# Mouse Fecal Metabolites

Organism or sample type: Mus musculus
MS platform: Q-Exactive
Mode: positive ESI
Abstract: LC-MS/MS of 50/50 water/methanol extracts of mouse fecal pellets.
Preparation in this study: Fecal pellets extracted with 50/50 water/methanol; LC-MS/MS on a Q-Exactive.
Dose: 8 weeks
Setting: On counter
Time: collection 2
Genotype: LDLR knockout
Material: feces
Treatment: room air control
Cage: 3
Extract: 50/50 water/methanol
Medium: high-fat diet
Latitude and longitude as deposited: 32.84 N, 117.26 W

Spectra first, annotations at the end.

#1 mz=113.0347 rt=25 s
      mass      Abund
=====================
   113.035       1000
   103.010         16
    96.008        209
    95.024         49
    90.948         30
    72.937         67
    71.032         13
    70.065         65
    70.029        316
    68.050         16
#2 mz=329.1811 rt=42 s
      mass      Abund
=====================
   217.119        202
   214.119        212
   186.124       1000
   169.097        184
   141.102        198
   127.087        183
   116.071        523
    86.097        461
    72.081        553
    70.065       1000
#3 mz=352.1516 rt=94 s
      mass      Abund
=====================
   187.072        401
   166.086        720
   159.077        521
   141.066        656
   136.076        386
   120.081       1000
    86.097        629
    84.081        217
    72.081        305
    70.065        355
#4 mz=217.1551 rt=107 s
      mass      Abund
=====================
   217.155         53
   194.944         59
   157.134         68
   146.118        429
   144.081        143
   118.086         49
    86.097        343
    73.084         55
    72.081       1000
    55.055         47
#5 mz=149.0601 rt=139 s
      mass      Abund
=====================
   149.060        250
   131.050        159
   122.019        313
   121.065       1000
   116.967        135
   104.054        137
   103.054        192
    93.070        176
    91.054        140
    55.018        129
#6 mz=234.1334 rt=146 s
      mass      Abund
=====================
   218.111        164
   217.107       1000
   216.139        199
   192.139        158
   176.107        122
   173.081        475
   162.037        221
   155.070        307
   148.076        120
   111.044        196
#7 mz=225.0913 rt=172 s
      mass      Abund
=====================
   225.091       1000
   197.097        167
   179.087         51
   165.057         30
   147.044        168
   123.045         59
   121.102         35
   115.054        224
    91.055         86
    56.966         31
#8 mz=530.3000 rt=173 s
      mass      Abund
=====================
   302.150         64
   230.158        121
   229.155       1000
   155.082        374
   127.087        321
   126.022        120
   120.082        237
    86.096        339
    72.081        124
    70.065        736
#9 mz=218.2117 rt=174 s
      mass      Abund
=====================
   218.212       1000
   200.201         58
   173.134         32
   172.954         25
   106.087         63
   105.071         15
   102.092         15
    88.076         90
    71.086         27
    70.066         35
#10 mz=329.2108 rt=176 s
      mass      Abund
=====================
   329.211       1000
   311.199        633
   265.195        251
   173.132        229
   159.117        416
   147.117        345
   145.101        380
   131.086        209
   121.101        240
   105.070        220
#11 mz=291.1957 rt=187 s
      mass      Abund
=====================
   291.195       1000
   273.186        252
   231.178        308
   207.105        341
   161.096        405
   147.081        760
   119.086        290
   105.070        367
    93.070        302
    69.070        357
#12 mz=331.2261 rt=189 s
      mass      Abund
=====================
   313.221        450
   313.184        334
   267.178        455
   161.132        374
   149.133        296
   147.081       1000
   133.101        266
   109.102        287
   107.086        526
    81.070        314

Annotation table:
1 (113.0347): Uracil, C4H4N2O2, [M+H]+, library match (level 2). SMILES O=c1cc[nH]c(=O)[nH]1. (Organoheterocyclic compounds > Diazines).
Annotated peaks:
113.035 = C4H5N2O2+ precursor
96.008 = C4H2NO2+ (loss of NH3)
95.024 = C4H3N2O+ (loss of H2O)
70.029 = C3H4NO+ (loss of HNCO)
2 (329.1811): Ion C14H25N4O5+, likely [M+H]+ of C14H24N4O5; structure open.
Annotated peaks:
217.119 = C9H17N2O4+ (loss of C5H8N2O)
214.119 = C9H16N3O3+ (loss of C5H9NO2)
186.124 = C8H16N3O2+ (loss of C6H9NO3)
169.097 = C8H13N2O2+ (loss of C6H12N2O3)
141.102 = C7H13N2O+ (loss of C7H12N2O4)
127.087 = C6H11N2O+
116.071 = C5H10NO2+
86.097 = C5H12N+
72.081 = C4H10N+
70.065 = C4H8N+
Candidates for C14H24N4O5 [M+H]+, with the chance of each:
Asn-Val-Pro, CC(C)C(NC(=O)C(N)CC(N)=O)C(=O)N1CCCC1C(=O)O, p=48%
none of these, p=52%
3 (352.1516): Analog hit: Glu-Val-Phe | CC(C)C(NC(=O)C(N)CCC(=O)O)C(=O)NC(Cc1ccccc1)C(=O)O | [M+H]+ | delta -42.0470 | -C3H6. That gives C16H21N3O6 ([M+H]+). Treat the relationship as a lead only.
Annotated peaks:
187.072 = C7H11N2O4+ (loss of C9H11NO2)
166.086 = C9H12NO2+ (loss of C7H10N2O4)
159.077 = C6H11N2O3+ (loss of C10H11NO3)
141.066 = C6H9N2O2+
136.076 = C8H10NO+
120.081 = C8H10N+
86.097 = C5H12N+
84.081 = C5H10N+
72.081 = C4H10N+
70.065 = C4H8N+
4 (217.1551): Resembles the [M+H]+ spectrum of ValylIsoleucine (CCC(C)C(NC(=O)C(N)C(C)C)C(=O)O, m/z 231.1703); the precursor differs by -CH2. Ion C10H21N2O3+, neutral C10H20N2O3. The formula is firmer than the structure.
Annotated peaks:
217.155 = C10H21N2O3+ precursor
118.086 = C5H12NO2+ (loss of C5H9NO)
86.097 = C5H12N+ (loss of C5H9NO3)
72.081 = C4H10N+ (loss of C6H11NO3)
55.055 = C4H7+ (loss of C6H14N2O3)
5 (149.0601): Ion formula C9H9O2+; adduct and structure open.
Annotated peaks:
149.060 = C9H9O2+ precursor
131.050 = C9H7O+ (loss of H2O)
121.065 = C8H9O+ (loss of CO)
103.054 = C8H7+ (loss of CH2O2)
93.070 = C7H9+ (loss of C2O2)
91.054 = C7H7+ (loss of C2H2O2)
55.018 = C3H3O+ (loss of C6H6O)
6 (234.1334): Ion formula C10H20NO5+; adduct and structure open.
Annotated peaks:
217.107 = C10H17O5+ (loss of NH3)
173.081 = C8H13O4+ (loss of C2H7NO)
155.070 = C8H11O3+ (loss of C2H9NO2)
111.044 = C6H7O2+ (loss of C4H13NO3)
7 (225.0913): Tentative composition C15H13O2+. (p = 0.82).
Annotated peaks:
225.091 = C15H13O2+ precursor
197.097 = C14H13O+ (loss of CO)
179.087 = C14H11+ (loss of CH2O2)
147.044 = C9H7O2+ (loss of C6H6)
115.054 = C9H7+ (loss of C6H6O2)
91.055 = C7H7+ (loss of C8H6O2)
8 (530.3000): Ion C27H40N5O6+, likely [M+H]+ of C27H39N5O6; structure open. Likely class: Polypeptides.
Annotated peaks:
302.150 = C16H20N3O3+
229.155 = C11H21N2O3+
155.082 = C7H11N2O2+
127.087 = C6H11N2O+
86.096 = C5H12N+
72.081 = C4H10N+
70.065 = C4H8N+
Candidates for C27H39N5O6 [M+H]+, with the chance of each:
CCC(C)C(NC(=O)C1CCCN1C(=O)C(Cc1ccccc1)NC(=O)C1CCCN1C(=O)CN)C(=O)O, p=49%
CC(C)CC(NC(=O)C1CCCN1C(=O)C(Cc1ccccc1)NC(=O)C1CCCN1C(=O)CN)C(=O)O, p=21%
none of these, p=30%
9 (218.2117): Ion formula C12H28NO2+; adduct and structure open. (p = 1.00).
Annotated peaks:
218.212 = C12H28NO2+ precursor
200.201 = C12H26NO+ (loss of H2O)
71.086 = C5H11+ (loss of C7H17NO2)
10 (329.2108): Level 3: related to the [M+H-H2O]+ ion of Gitoxigenin, CC12CCC(O)CC1CCC1C2CCC2(C)C(C3=CC(=O)OC3)C(O)CC12O, with -C2H4O (-44.0262 Da). Ion formula C21H29O3+. Treat the relationship as a lead only.
Annotated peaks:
329.211 = C21H29O3+ precursor
311.199 = C21H27O2+ (loss of H2O)
265.195 = C20H25+ (loss of CH2O2 + H2O)
173.132 = C13H17+ (loss of C8H12O3)
159.117 = C12H15+ (loss of C9H14O3)
147.117 = C11H15+ (loss of C10H14O3)
145.101 = C11H13+ (loss of C10H16O3)
131.086 = C10H11+ (loss of C11H18O3)
121.101 = C9H13+
105.070 = C8H9+
11 (291.1957): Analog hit: FA 18:4;O | [M+H]+ | delta -2.0157 | -H2. That gives C18H26O3 ([M+H]+). The link is tentative.
Annotated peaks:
291.195 = C18H27O3+ precursor
273.186 = C18H25O2+ (loss of H2O)
161.096 = C11H13O+ (loss of C7H14O2)
147.081 = C10H11O+ (loss of C8H16O2)
119.086 = C9H11+ (loss of C9H16O3)
105.070 = C8H9+ (loss of C10H18O3)
93.070 = C7H9+ (loss of C11H18O3)
69.070 = C5H9+
12 (331.2261): Ion formula C21H31O3+; adduct and structure open. (p = 0.99).
Annotated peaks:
161.132 = C12H17+ (loss of C9H14O3)
149.133 = C11H17+ (loss of C10H14O3)
147.081 = C10H11O+ (loss of C11H20O2)
133.101 = C10H13+ (loss of C11H18O3)
107.086 = C8H11+
81.070 = C6H9+
